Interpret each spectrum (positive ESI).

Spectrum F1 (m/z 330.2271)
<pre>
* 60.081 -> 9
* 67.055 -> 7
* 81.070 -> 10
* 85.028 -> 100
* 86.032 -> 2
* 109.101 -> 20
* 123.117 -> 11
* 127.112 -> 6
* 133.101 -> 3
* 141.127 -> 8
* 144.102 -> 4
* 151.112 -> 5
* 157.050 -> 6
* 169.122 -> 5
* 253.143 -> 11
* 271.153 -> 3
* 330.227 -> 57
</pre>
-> CAR 10:1;O, C17H31NO5, [M+H]+; acylcarnitine by its class-specific fragments. Retention 197 s.
Assigned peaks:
- 330.227: C17H32NO5+ precursor
- 253.143: C14H21O4+ loss of C3H11NO
- 169.122: C10H17O2+ loss of C7H15NO3
- 157.050: C7H9O4+ loss of C10H23NO
- 151.112: C10H15O+ loss of C7H17NO4
- 141.127: C9H17O+ loss of C8H15NO4
- 127.112: C8H15O+
- 123.117: C9H15+
- 109.101: C8H13+
- 85.028: C4H5O2+
- 81.070: C6H9+
- 67.055: C5H7+
- 60.081: C3H10N+

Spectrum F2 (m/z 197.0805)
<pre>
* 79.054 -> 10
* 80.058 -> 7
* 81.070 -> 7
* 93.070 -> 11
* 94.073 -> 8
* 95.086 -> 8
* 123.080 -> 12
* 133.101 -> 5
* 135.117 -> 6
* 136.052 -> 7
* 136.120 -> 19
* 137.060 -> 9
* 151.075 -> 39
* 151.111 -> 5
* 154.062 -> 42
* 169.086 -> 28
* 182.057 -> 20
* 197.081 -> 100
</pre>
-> Likely formula C10H12O4 ([M+H]+, ion C10H13O4+). Retention 198 s.
Possible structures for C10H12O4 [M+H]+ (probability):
- 0.07 2,6-dimethoxy-3,5-dimethylcyclohexa-2,5-diene-1,4-dione, COC1=C(C)C(=O)C(C)=C(OC)C1=O
- 0.05 Aurantiogliocladin, COC1=C(OC)C(=O)C(C)=C(C)C1=O
- 0.04 4,5-dimethoxy-3,6-dimethylcyclohexa-3,5-diene-1,2-dione, COC1=C(C)C(=O)C(=O)C(C)=C1OC
- 0.84 something else
Assigned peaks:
- 197.081: C10H13O4+ precursor
- 182.057: C9H10O4+•
- 169.086: C9H13O3+ loss of CO
- 154.062: C8H10O3+•
- 151.075: C9H11O2+ loss of CH2O2
- 137.060: C8H9O2+ loss of C2H4O2
- 136.052: C8H8O2+•
- 123.080: C8H11O+ loss of C2H2O3
- 95.086: C7H11+ loss of C3H2O4
- 93.070: C7H9+ loss of C3H4O4
- 81.070: C6H9+ loss of C4H4O4
- 79.054: C6H7+ loss of C4H6O4

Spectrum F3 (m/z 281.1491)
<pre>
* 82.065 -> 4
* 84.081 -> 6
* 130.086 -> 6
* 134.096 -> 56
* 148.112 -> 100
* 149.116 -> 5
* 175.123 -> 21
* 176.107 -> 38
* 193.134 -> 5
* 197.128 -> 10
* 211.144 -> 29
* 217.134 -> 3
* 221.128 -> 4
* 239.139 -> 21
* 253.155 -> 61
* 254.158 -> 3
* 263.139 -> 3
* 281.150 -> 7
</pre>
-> Likely formula C14H20N2O4 ([M+H]+, ion C14H21N2O4+). Retention 199 s.
Possible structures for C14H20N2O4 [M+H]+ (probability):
- 0.17 CC(=O)NC(CCCCn1c(C)ccc1C=O)C(=O)O (in silico)
- 0.83 something else
Assigned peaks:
- 281.150: C14H21N2O4+ precursor
- 253.155: C13H21N2O3+ loss of CO
- 239.139: C12H19N2O3+ loss of C2H2O
- 221.128: C12H17N2O2+ loss of C2H4O2
- 211.144: C11H19N2O2+ loss of C3H2O2
- 197.128: C10H17N2O2+ loss of C4H4O2
- 193.134: C11H17N2O+ loss of C3H4O3
- 176.107: C11H14NO+ loss of C3H7NO3
- 175.123: C11H15N2+ loss of C3H6O4
- 148.112: C10H14N+ loss of C4H7NO4
- 134.096: C9H12N+ loss of C5H9NO4
- 130.086: C6H12NO2+ loss of C8H9NO2
- 84.081: C5H10N+ loss of C9H11NO4

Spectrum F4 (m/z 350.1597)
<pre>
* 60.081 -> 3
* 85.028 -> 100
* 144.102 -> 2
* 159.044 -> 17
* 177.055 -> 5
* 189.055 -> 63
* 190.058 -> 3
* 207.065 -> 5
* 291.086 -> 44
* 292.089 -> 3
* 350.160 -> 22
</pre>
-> Composition C18H24NO6+; not identified further. Retention 200 s.
Assigned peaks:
- 350.160: C18H24NO6+ precursor
- 291.086: C15H15O6+ loss of C3H9N
- 207.065: C11H11O4+ loss of C7H13NO2
- 189.055: C11H9O3+ loss of C7H15NO3
- 177.055: C10H9O3+ loss of C8H15NO3
- 159.044: C10H7O2+ loss of C8H17NO4
- 85.028: C4H5O2+

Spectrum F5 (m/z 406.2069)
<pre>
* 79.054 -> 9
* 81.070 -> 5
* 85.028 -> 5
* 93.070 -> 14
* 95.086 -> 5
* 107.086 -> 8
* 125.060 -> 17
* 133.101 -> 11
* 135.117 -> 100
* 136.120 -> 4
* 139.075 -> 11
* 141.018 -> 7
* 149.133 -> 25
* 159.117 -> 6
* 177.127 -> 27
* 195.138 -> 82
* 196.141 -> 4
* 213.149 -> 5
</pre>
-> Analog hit: 2-[2-[(Z)-pent-2-enyl]-3-[3,4,5-trihydroxy-6-(hydroxymethyl)oxan-2-yl]oxycyclopentyl]acetic acid | CCC=CCC1C(CC(=O)O)CCC1OC1OC(CO)C(O)C(O)C1O | [M+NH4]+ | delta +13.9793 | +O -H2. Formula C18H28O9, [M+NH4]+. Most simply CH2 oxidized to a carbonyl, position undetermined. The formula is firmer than the structure. Retention 200 s.
Assigned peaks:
- 195.138: C12H19O2+
- 177.127: C12H17O+
- 159.117: C12H15+
- 149.133: C11H17+
- 141.018: C6H5O4+
- 139.075: C8H11O2+
- 135.117: C10H15+
- 133.101: C10H13+
- 125.060: C7H9O2+
- 107.086: C8H11+
- 95.086: C7H11+
- 93.070: C7H9+
- 85.028: C4H5O2+
- 81.070: C6H9+
- 79.054: C6H7+

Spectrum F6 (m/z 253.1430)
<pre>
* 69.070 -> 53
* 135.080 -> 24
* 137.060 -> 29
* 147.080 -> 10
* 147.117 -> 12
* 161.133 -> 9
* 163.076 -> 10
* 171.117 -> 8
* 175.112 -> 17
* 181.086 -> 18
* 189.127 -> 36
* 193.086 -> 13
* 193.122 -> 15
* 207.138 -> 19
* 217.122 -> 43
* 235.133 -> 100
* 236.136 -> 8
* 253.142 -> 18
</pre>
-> Composition C14H21O4+; not identified further. Retention 200 s.
Assigned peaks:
- 253.142: C14H21O4+ precursor
- 235.133: C14H19O3+ loss of H2O
- 217.122: C14H17O2+ loss of 2 H2O
- 207.138: C13H19O2+ loss of CH2O2
- 193.122: C12H17O2+ loss of C2H4O2
- 193.086: C11H13O3+ loss of C3H8O
- 189.127: C13H17O+ loss of CH2O2 + H2O
- 181.086: C10H13O3+ loss of C4H8O
- 175.112: C12H15O+ loss of C2H6O3
- 171.117: C13H15+ loss of CH6O4
- 163.076: C10H11O2+ loss of C4H10O2
- 161.133: C12H17+ loss of C2H4O4
- 147.117: C11H15+ loss of C3H6O4
- 147.080: C10H11O+ loss of C4H10O3
- 137.060: C8H9O2+ loss of C6H12O2
- 135.080: C9H11O+ loss of C5H10O3
- 69.070: C5H9+ loss of C9H12O4

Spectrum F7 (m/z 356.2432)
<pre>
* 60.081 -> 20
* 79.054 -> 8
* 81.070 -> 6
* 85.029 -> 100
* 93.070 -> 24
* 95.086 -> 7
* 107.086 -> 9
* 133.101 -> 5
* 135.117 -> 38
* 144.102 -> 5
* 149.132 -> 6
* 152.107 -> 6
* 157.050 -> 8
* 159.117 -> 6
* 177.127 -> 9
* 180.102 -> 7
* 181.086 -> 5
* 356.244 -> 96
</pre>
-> acylcarnitine; CAR 12:2;O; C19H33NO5; [M+H]+. Retention 200 s.
Assigned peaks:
- 356.244: C19H34NO5+ precursor
- 181.086: C10H13O3+ loss of C9H21NO2
- 180.102: C10H14NO2+ loss of C9H20O3
- 177.127: C12H17O+ loss of C7H17NO4
- 159.117: C12H15+ loss of C7H19NO5
- 157.050: C7H9O4+ loss of C12H25NO
- 152.107: C9H14NO+
- 149.132: C11H17+
- 144.102: C7H14NO2+
- 135.117: C10H15+
- 133.101: C10H13+
- 107.086: C8H11+
- 95.086: C7H11+
- 93.070: C7H9+
- 85.029: C4H5O2+
- 81.070: C6H9+
- 79.054: C6H7+
- 60.081: C3H10N+

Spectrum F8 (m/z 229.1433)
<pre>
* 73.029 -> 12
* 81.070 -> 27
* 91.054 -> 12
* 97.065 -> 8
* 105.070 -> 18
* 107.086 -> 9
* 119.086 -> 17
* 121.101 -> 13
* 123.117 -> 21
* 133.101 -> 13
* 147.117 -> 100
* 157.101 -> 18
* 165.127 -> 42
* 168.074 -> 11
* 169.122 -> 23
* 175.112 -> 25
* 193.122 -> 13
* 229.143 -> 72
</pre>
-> Level 3: C12H20O4 | [M+H]+ | FA 12:2;O2 or isomer. Retention 200 s.
Assigned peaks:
- 229.143: C12H21O4+ precursor
- 193.122: C12H17O2+ loss of 2 H2O
- 175.112: C12H15O+ loss of 3 H2O
- 165.127: C11H17O+ loss of CH2O2 + H2O
- 157.101: C12H13+ loss of H8O4
- 147.117: C11H15+ loss of CH6O4
- 133.101: C10H13+ loss of C2H8O4
- 123.117: C9H15+ loss of C3H6O4
- 121.101: C9H13+ loss of C3H8O4
- 119.086: C9H11+ loss of C3H10O4
- 107.086: C8H11+ loss of C4H10O4
- 105.070: C8H9+ loss of C4H12O4
- 97.065: C6H9O+ loss of C6H12O3
- 91.054: C7H7+ loss of C5H14O4
- 81.070: C6H9+ loss of C6H12O4

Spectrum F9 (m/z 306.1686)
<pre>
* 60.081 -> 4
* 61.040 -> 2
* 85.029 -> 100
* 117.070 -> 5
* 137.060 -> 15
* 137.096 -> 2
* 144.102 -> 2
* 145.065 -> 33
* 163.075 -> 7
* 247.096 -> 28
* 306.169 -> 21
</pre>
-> Composition C17H24NO4+; not identified further. Retention 201 s.
Assigned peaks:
- 306.169: C17H24NO4+ precursor
- 247.096: C14H15O4+ loss of C3H9N
- 163.075: C10H11O2+ loss of C7H13NO2
- 145.065: C10H9O+ loss of C7H15NO3
- 137.060: C8H9O2+ loss of C9H15NO2
- 117.070: C9H9+ loss of C8H15NO4
- 85.029: C4H5O2+
- 60.081: C3H10N+

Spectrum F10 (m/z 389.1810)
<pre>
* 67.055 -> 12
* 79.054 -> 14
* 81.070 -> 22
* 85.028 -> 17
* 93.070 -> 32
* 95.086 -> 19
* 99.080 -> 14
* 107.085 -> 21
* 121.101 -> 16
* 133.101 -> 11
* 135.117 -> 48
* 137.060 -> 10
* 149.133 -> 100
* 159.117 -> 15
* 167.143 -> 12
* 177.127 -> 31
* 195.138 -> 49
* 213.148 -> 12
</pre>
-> Composition C18H29O9+; not identified further. Retention 201 s.
Assigned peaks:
- 213.148: C12H21O3+ loss of C6H8O6
- 195.138: C12H19O2+ loss of C6H10O7
- 177.127: C12H17O+
- 167.143: C11H19O+
- 159.117: C12H15+
- 149.133: C11H17+
- 137.060: C8H9O2+
- 135.117: C10H15+
- 133.101: C10H13+
- 121.101: C9H13+
- 107.085: C8H11+
- 99.080: C6H11O+
- 95.086: C7H11+
- 93.070: C7H9+
- 85.028: C4H5O2+
- 81.070: C6H9+
- 79.054: C6H7+
- 67.055: C5H7+

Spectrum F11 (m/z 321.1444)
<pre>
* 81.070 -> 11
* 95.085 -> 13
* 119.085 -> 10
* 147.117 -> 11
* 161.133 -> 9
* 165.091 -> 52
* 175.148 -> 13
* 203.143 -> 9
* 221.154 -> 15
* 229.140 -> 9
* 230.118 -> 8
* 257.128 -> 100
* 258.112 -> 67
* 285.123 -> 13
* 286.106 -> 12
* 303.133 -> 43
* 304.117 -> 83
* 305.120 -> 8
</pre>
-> Composition C16H21N2O5+; not identified further. Retention 202 s.
Assigned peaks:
- 304.117: C16H18NO5+ loss of NH3
- 303.133: C16H19N2O4+ loss of H2O
- 285.123: C16H17N2O3+ loss of 2 H2O
- 258.112: C15H16NO3+ loss of CH5NO2
- 257.128: C15H17N2O2+ loss of CH2O2 + H2O
- 230.118: C14H16NO2+ loss of C2H5NO3
- 221.154: C14H21O2+ loss of C2N2O3
- 203.143: C14H19O+ loss of C2H2N2O4
- 175.148: C13H19+ loss of C3H2N2O5
- 165.091: C10H13O2+ loss of C6H8N2O3
- 161.133: C12H17+ loss of C4H4N2O5
- 147.117: C11H15+ loss of C5H6N2O5
- 119.085: C9H11+
- 95.085: C7H11+
- 81.070: C6H9+

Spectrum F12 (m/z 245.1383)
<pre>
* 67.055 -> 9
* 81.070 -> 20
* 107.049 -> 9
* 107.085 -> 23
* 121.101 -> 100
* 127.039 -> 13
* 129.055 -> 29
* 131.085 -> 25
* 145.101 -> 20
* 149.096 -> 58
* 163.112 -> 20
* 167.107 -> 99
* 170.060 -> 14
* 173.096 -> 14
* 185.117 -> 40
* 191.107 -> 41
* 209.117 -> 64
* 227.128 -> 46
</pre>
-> Likely formula C12H20O5 ([M+H]+, ion C12H21O5+). Retention 202 s.
Possible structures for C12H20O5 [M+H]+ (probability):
- 0.11 6-[5-(carboxymethyl)oxolan-2-yl]hexanoic acid, O=C(O)CCCCCC1CCC(CC(=O)O)O1
- 0.89 something else
Assigned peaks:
- 227.128: C12H19O4+ loss of H2O
- 209.117: C12H17O3+ loss of 2 H2O
- 191.107: C12H15O2+ loss of 3 H2O
- 185.117: C10H17O3+ loss of C2H4O2
- 173.096: C12H13O+ loss of H8O4
- 167.107: C10H15O2+ loss of C2H6O3
- 163.112: C11H15O+ loss of CH6O4
- 149.096: C10H13O+ loss of C2H8O4
- 145.101: C11H13+ loss of CH8O5
- 131.085: C10H11+ loss of C2H10O5
- 129.055: C6H9O3+ loss of C6H12O2
- 127.039: C6H7O3+ loss of C6H14O2
- 121.101: C9H13+ loss of C3H8O5
- 107.085: C8H11+ loss of C4H10O5
- 107.049: C7H7O+ loss of C5H14O4
- 81.070: C6H9+ loss of C6H12O5
- 67.055: C5H7+ loss of C7H14O5

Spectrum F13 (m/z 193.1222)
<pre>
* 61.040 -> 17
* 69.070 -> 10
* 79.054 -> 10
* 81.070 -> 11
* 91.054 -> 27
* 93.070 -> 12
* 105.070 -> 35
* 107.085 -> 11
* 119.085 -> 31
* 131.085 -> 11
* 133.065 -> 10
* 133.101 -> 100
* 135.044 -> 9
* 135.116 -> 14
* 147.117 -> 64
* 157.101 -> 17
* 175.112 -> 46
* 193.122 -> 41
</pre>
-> Composition C12H17O2+; not identified further. Retention 202 s.
Assigned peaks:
- 193.122: C12H17O2+ precursor
- 175.112: C12H15O+ loss of H2O
- 157.101: C12H13+ loss of 2 H2O
- 147.117: C11H15+ loss of CH2O2
- 135.116: C10H15+ loss of C2H2O2
- 135.044: C8H7O2+ loss of C4H10
- 133.101: C10H13+ loss of C2H4O2
- 133.065: C9H9O+ loss of C3H8O
- 131.085: C10H11+ loss of C2H6O2
- 119.085: C9H11+ loss of C3H6O2
- 107.085: C8H11+ loss of C4H6O2
- 105.070: C8H9+ loss of C4H8O2
- 93.070: C7H9+ loss of C5H8O2
- 91.054: C7H7+ loss of C5H10O2
- 81.070: C6H9+ loss of C6H8O2
- 79.054: C6H7+ loss of C6H10O2
- 69.070: C5H9+ loss of C7H8O2

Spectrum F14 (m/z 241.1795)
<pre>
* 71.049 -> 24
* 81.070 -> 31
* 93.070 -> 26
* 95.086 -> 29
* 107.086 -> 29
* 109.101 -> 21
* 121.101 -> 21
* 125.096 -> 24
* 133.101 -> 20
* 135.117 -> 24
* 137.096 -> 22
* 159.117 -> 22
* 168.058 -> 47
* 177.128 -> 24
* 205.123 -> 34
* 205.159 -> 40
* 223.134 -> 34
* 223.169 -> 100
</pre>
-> Composition C14H25O3+; not identified further. Retention 202 s.
Possible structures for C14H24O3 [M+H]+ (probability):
- 0.05 oxacyclopentadecane-2,10-dione, O=C1CCCCCCCC(=O)OCCCCC1
- 0.04 oxacyclopentadecane-2,11-dione, O=C1CCCCCCCCC(=O)OCCCC1
- 0.03 oxacyclopentadecane-2,12-dione, O=C1CCCCCCCCCC(=O)OCCC1
- 0.88 something else
Assigned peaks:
- 223.169: C14H23O2+ loss of H2O
- 205.159: C14H21O+ loss of 2 H2O
- 177.128: C12H17O+ loss of C2H8O2
- 159.117: C12H15+ loss of C2H10O3
- 137.096: C9H13O+ loss of C5H12O2
- 135.117: C10H15+ loss of C4H10O3
- 125.096: C8H13O+ loss of C6H12O2
- 121.101: C9H13+ loss of C5H12O3
- 109.101: C8H13+ loss of C6H12O3
- 107.086: C8H11+ loss of C6H14O3
- 95.086: C7H11+ loss of C7H14O3
- 93.070: C7H9+ loss of C7H16O3
- 81.070: C6H9+ loss of C8H16O3
- 71.049: C4H7O+ loss of C10H18O2

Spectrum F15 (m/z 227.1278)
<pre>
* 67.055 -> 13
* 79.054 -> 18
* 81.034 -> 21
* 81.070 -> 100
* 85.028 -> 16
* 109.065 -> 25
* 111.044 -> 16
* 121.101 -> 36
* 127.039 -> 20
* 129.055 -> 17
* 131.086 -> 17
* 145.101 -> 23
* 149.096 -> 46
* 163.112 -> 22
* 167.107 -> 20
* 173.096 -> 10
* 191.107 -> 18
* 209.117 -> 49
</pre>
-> Composition C12H19O4+; not identified further. Retention 203 s.
Assigned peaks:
- 209.117: C12H17O3+ loss of H2O
- 191.107: C12H15O2+ loss of 2 H2O
- 173.096: C12H13O+ loss of 3 H2O
- 167.107: C10H15O2+ loss of C2H4O2
- 163.112: C11H15O+ loss of CH2O2 + H2O
- 149.096: C10H13O+ loss of C2H6O3
- 145.101: C11H13+ loss of CH6O4
- 131.086: C10H11+ loss of C2H8O4
- 129.055: C6H9O3+ loss of C6H10O
- 127.039: C6H7O3+ loss of C6H12O
- 121.101: C9H13+ loss of C3H6O4
- 111.044: C6H7O2+ loss of C6H12O2
- 109.065: C7H9O+ loss of C5H10O3
- 85.028: C4H5O2+ loss of C8H14O2
- 81.070: C6H9+ loss of C6H10O4
- 81.034: C5H5O+ loss of C7H14O3
- 79.054: C6H7+ loss of C6H12O4
- 67.055: C5H7+ loss of C7H12O4

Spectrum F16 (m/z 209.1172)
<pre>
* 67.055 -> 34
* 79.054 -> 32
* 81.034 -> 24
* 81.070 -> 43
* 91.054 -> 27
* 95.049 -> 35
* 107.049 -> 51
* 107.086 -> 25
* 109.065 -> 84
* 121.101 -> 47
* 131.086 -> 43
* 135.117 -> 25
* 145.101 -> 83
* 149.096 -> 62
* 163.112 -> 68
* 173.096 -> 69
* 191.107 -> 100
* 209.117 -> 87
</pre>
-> Composition C12H17O3+; not identified further. May be an in-source fragment of F12. Retention 203 s.
Assigned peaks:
- 209.117: C12H17O3+ precursor
- 191.107: C12H15O2+ loss of H2O
- 173.096: C12H13O+ loss of 2 H2O
- 163.112: C11H15O+ loss of CH2O2
- 149.096: C10H13O+ loss of C2H4O2
- 145.101: C11H13+ loss of CH2O2 + H2O
- 135.117: C10H15+ loss of C2H2O3
- 131.086: C10H11+ loss of C2H6O3
- 121.101: C9H13+ loss of C3H4O3
- 109.065: C7H9O+ loss of C5H8O2
- 107.086: C8H11+ loss of C4H6O3
- 107.049: C7H7O+ loss of C5H10O2
- 95.049: C6H7O+ loss of C6H10O2
- 91.054: C7H7+ loss of C5H10O3
- 81.070: C6H9+ loss of C6H8O3
- 81.034: C5H5O+ loss of C7H12O2
- 79.054: C6H7+ loss of C6H10O3
- 67.055: C5H7+ loss of C7H10O3

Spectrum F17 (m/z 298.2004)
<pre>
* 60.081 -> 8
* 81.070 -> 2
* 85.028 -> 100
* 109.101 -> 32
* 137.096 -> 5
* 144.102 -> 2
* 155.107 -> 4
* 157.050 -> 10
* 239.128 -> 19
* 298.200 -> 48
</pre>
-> CAR 9:2, C16H27NO4, [M+H]+; acylcarnitine by its class-specific fragments. Retention 203 s.
Assigned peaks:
- 298.200: C16H28NO4+ precursor
- 239.128: C13H19O4+ loss of C3H9N
- 157.050: C7H9O4+ loss of C9H19N
- 137.096: C9H13O+ loss of C7H15NO3
- 109.101: C8H13+ loss of C8H15NO4
- 85.028: C4H5O2+
- 60.081: C3H10N+

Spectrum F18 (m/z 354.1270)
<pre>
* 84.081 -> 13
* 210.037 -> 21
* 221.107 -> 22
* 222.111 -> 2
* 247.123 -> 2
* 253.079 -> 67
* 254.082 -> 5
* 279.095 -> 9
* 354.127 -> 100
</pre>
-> Likely formula C19H19N3O2S ([M+H]+, ion C19H20N3O2S+). Retention 203 s.
Possible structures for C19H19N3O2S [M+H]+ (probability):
- 0.20 O=C(O)CN1CCN(C2=Nc3ccccc3Sc3ccccc32)CC1 (in silico)
- 0.80 something else
Assigned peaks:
- 354.127: C19H20N3O2S+ precursor
- 279.095: C17H15N2S+ loss of C2H5NO2
- 253.079: C15H13N2S+ loss of C4H7NO2
- 221.107: C15H13N2+ loss of C4H7NO2S
- 210.037: C13H8NS+ loss of C6H12N2O2
- 84.081: C5H10N+

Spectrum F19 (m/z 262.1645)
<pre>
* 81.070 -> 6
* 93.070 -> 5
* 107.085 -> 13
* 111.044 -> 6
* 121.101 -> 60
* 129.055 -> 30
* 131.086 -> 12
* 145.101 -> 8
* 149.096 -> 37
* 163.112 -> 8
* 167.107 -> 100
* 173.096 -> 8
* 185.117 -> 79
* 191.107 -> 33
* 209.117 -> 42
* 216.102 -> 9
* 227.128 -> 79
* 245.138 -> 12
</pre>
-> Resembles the [M+NH4]+ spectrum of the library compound (CCCCCCC(C(=O)O)C(O)CC(=O)O, m/z 250.1649); the precursor differs by +C. So [M+NH4]+ of C12H20O5. The link is tentative. Retention 204 s.
Assigned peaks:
- 227.128: C12H19O4+ loss of H2O + NH3
- 209.117: C12H17O3+ loss of 2 H2O + NH3
- 191.107: C12H15O2+ loss of H9NO3
- 185.117: C10H17O3+ loss of C2H7NO2
- 167.107: C10H15O2+ loss of C2H9NO3
- 163.112: C11H15O+ loss of CH9NO4
- 149.096: C10H13O+ loss of C2H11NO4
- 145.101: C11H13+ loss of CH11NO5
- 131.086: C10H11+ loss of C2H13NO5
- 121.101: C9H13+ loss of C3H11NO5
- 111.044: C6H7O2+ loss of C6H17NO3
- 107.085: C8H11+ loss of C4H13NO5
- 93.070: C7H9+ loss of C5H15NO5
- 81.070: C6H9+ loss of C6H15NO5

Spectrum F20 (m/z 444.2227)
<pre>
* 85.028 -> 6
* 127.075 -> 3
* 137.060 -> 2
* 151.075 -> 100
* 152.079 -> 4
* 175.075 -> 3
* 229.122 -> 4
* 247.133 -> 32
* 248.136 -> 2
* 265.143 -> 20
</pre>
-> Level 3: related to the [M+NH4]+ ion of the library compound, COc1c(CCC(=O)O)cccc1OC1OC(CO)C(O)C(O)C1O, with +C5H8 (+68.0626 Da). Likely C21H30O9, observed as [M+NH4]+. Treat the relationship as a lead only. Retention 204 s.
Assigned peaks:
- 265.143: C15H21O4+ loss of C6H13NO5
- 247.133: C15H19O3+ loss of C6H15NO6
- 151.075: C9H11O2+
- 137.060: C8H9O2+
- 85.028: C4H5O2+

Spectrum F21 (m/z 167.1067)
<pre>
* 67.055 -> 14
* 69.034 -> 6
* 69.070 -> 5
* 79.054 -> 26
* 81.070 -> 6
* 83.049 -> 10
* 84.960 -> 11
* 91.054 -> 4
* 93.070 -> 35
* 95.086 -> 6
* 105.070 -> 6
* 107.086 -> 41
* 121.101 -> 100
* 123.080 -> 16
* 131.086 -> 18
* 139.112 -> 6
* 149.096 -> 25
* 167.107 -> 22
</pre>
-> Composition C10H15O2+; not identified further. Co-elutes with F15, which gives this ion as a fragment: possibly formed in the source. Retention 204 s.
Assigned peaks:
- 167.107: C10H15O2+ precursor
- 149.096: C10H13O+ loss of H2O
- 139.112: C9H15O+ loss of CO
- 131.086: C10H11+ loss of 2 H2O
- 123.080: C8H11O+ loss of C2H4O
- 121.101: C9H13+ loss of CH2O2
- 107.086: C8H11+ loss of C2H4O2
- 105.070: C8H9+ loss of C2H6O2
- 95.086: C7H11+ loss of C3H4O2
- 93.070: C7H9+ loss of C3H6O2
- 91.054: C7H7+ loss of C3H8O2
- 83.049: C5H7O+ loss of C5H8O
- 81.070: C6H9+ loss of C4H6O2
- 79.054: C6H7+ loss of C4H8O2
- 69.070: C5H9+ loss of C5H6O2
- 69.034: C4H5O+ loss of C6H10O
- 67.055: C5H7+ loss of C5H8O2

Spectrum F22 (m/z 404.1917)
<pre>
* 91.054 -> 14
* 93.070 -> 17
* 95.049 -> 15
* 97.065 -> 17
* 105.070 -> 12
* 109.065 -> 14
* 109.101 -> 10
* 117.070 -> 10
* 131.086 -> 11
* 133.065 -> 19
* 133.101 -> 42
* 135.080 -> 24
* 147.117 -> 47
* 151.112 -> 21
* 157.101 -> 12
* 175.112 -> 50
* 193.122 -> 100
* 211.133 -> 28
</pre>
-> Likely formula C18H26O9 ([M+NH4]+, ion C18H30NO9+). Retention 205 s.
Assigned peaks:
- 211.133: C12H19O3+ loss of C6H11NO6
- 193.122: C12H17O2+
- 175.112: C12H15O+
- 157.101: C12H13+
- 151.112: C10H15O+
- 147.117: C11H15+
- 135.080: C9H11O+
- 133.101: C10H13+
- 133.065: C9H9O+
- 131.086: C10H11+
- 117.070: C9H9+
- 109.101: C8H13+
- 109.065: C7H9O+
- 105.070: C8H9+
- 97.065: C6H9O+
- 95.049: C6H7O+
- 93.070: C7H9+
- 91.054: C7H7+

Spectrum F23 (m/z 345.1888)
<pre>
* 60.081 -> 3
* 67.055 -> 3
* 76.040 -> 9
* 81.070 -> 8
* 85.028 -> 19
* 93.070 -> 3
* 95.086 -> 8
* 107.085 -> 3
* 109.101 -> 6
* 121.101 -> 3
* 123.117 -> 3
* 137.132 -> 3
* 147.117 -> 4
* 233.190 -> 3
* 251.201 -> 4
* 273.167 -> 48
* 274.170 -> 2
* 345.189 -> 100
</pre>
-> Likely formula C15H30O7 ([M+Na]+, ion C15H30NaO7+). Likely class: Organooxygen compounds. Another ion of the same compound would help confirm this. Retention 205 s.
Assigned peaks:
- 345.189: C15H30NaO7+ precursor
- 273.167: C12H26NaO5+ loss of C3H4O2
- 147.117: C11H15+ loss of C4H15NaO7
- 137.132: C10H17+
- 123.117: C9H15+
- 121.101: C9H13+
- 109.101: C8H13+
- 107.085: C8H11+
- 95.086: C7H11+
- 93.070: C7H9+
- 85.028: C4H5O2+
- 81.070: C6H9+
- 67.055: C5H7+

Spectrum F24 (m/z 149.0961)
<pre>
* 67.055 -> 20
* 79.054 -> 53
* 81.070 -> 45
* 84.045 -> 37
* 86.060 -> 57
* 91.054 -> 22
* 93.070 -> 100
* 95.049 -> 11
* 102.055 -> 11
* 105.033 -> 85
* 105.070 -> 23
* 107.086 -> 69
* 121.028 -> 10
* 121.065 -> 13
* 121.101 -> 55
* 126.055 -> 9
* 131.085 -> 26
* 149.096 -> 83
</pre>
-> Composition C10H13O+; not identified further. Co-elutes with F19, which gives this ion as a fragment: possibly formed in the source. Retention 205 s.
Assigned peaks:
- 149.096: C10H13O+ precursor
- 131.085: C10H11+ loss of H2O
- 121.101: C9H13+ loss of CO
- 121.065: C8H9O+ loss of C2H4
- 107.086: C8H11+ loss of C2H2O
- 105.070: C8H9+ loss of C2H4O
- 105.033: C7H5O+ loss of C3H8
- 95.049: C6H7O+ loss of C4H6
- 93.070: C7H9+ loss of C3H4O
- 91.054: C7H7+ loss of C3H6O
- 81.070: C6H9+ loss of C4H4O
- 79.054: C6H7+ loss of C4H6O
- 67.055: C5H7+ loss of C5H6O

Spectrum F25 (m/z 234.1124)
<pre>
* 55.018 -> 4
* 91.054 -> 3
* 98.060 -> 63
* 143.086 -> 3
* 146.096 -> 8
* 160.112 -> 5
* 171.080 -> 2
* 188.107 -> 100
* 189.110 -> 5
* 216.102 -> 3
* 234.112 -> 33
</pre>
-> Likely formula C13H15NO3 ([M+H]+, ion C13H16NO3+). Retention 206 s.
Possible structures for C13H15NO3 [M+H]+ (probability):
- 0.23 2-(6-oxopiperidin-2-yl)-2-phenylacetic acid, O=C1CCCC(C(C(=O)O)c2ccccc2)N1
- 0.77 something else
Assigned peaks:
- 234.112: C13H16NO3+ precursor
- 188.107: C12H14NO+ loss of CH2O2
- 160.112: C11H14N+ loss of C2H2O3
- 146.096: C10H12N+ loss of C3H4O3
- 98.060: C5H8NO+ loss of C8H8O2

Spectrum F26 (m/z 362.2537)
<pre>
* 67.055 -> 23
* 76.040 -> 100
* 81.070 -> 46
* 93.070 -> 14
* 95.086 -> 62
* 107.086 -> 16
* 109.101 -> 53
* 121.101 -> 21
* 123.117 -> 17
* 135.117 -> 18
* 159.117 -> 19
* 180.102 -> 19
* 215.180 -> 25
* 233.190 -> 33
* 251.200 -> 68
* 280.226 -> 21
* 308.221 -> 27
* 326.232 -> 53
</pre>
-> Likely formula C18H35NO6 ([M+H]+, ion C18H36NO6+). Retention 206 s.
Possible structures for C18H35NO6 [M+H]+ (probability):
- 0.16 O=C(O)CNC(=O)CCCCCCCC(O)C(O)CCCCCCO (in silico)
- 0.84 something else
Assigned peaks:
- 326.232: C18H32NO4+ loss of 2 H2O
- 308.221: C18H30NO3+ loss of 3 H2O
- 280.226: C17H30NO2+ loss of CH6O4
- 251.200: C16H27O2+ loss of C2H9NO4
- 233.190: C16H25O+ loss of C2H11NO5
- 215.180: C16H23+ loss of C2H13NO6
- 180.102: C10H14NO2+ loss of C8H22O4
- 159.117: C12H15+
- 135.117: C10H15+
- 123.117: C9H15+
- 121.101: C9H13+
- 109.101: C8H13+
- 107.086: C8H11+
- 95.086: C7H11+
- 93.070: C7H9+
- 81.070: C6H9+
- 76.040: C2H6NO2+
- 67.055: C5H7+

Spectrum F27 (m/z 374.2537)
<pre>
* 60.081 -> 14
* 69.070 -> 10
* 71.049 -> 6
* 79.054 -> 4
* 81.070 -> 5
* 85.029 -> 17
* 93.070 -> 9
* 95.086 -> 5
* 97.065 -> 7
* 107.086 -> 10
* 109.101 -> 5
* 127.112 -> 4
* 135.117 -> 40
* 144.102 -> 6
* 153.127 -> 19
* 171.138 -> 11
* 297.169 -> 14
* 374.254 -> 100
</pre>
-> Fragments are those of a acylcarnitine. Mass fits CAR 12:1;O2, C19H35NO6, as [M+H]+. Only the carbons, unsaturation and extra oxygens of the chain are known. Retention 206 s.
Assigned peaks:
- 374.254: C19H36NO6+ precursor
- 297.169: C16H25O5+ loss of C3H11NO
- 171.138: C10H19O2+
- 153.127: C10H17O+
- 144.102: C7H14NO2+
- 135.117: C10H15+
- 127.112: C8H15O+
- 109.101: C8H13+
- 107.086: C8H11+
- 97.065: C6H9O+
- 95.086: C7H11+
- 93.070: C7H9+
- 85.029: C4H5O2+
- 81.070: C6H9+
- 79.054: C6H7+
- 71.049: C4H7O+
- 69.070: C5H9+
- 60.081: C3H10N+

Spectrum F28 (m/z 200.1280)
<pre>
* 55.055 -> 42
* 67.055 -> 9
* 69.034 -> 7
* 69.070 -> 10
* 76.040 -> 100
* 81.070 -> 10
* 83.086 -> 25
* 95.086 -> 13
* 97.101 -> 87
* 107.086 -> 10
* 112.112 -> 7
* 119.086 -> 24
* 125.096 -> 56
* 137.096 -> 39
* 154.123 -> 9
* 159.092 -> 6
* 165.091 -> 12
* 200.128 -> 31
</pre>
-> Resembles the [M+H-H2O]+ spectrum of 3-hydroxynonanoyl glycine (CCCCCCC(O)CC(=O)NCC(=O)O, m/z 214.1438); the precursor differs by -CH2. Ion formula C10H18NO3+. The formula is firmer than the structure. Retention 206 s.
Assigned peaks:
- 200.128: C10H18NO3+ precursor
- 154.123: C9H16NO+ loss of CH2O2
- 125.096: C8H13O+ loss of C2H5NO2
- 119.086: C9H11+ loss of CH7NO3
- 107.086: C8H11+ loss of C2H7NO3
- 97.101: C7H13+ loss of C3H5NO3
- 95.086: C7H11+ loss of C3H7NO3
- 83.086: C6H11+ loss of C4H7NO3
- 81.070: C6H9+ loss of C4H9NO3
- 76.040: C2H6NO2+ loss of C8H12O
- 69.070: C5H9+ loss of C5H9NO3
- 69.034: C4H5O+ loss of C6H13NO2
- 67.055: C5H7+ loss of C5H11NO3
- 55.055: C4H7+ loss of C6H11NO3

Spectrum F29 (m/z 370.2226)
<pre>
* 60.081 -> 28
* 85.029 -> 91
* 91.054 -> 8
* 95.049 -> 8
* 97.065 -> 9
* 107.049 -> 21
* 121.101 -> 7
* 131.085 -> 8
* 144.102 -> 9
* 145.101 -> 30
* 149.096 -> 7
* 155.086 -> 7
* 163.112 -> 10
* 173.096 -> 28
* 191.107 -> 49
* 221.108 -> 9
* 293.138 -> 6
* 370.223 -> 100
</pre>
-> [M+H]+ of CAR 12:3;O2, C19H31NO6 (rule-based lipid annotation). Retention 206 s.
Assigned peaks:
- 370.223: C19H32NO6+ precursor
- 293.138: C16H21O5+ loss of C3H11NO
- 191.107: C12H15O2+ loss of C7H17NO4
- 173.096: C12H13O+ loss of C7H19NO5
- 163.112: C11H15O+
- 155.086: C12H11+
- 149.096: C10H13O+
- 145.101: C11H13+
- 144.102: C7H14NO2+
- 131.085: C10H11+
- 121.101: C9H13+
- 107.049: C7H7O+
- 97.065: C6H9O+
- 95.049: C6H7O+
- 91.054: C7H7+
- 85.029: C4H5O2+
- 60.081: C3H10N+

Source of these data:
Species: Homo sapiens
Mass spectrometer: Q Exactive
Method: C18 RP-UHPLC, positive mode, Q Exactive
Material: urine
Title: IIN - Seed Urine Data
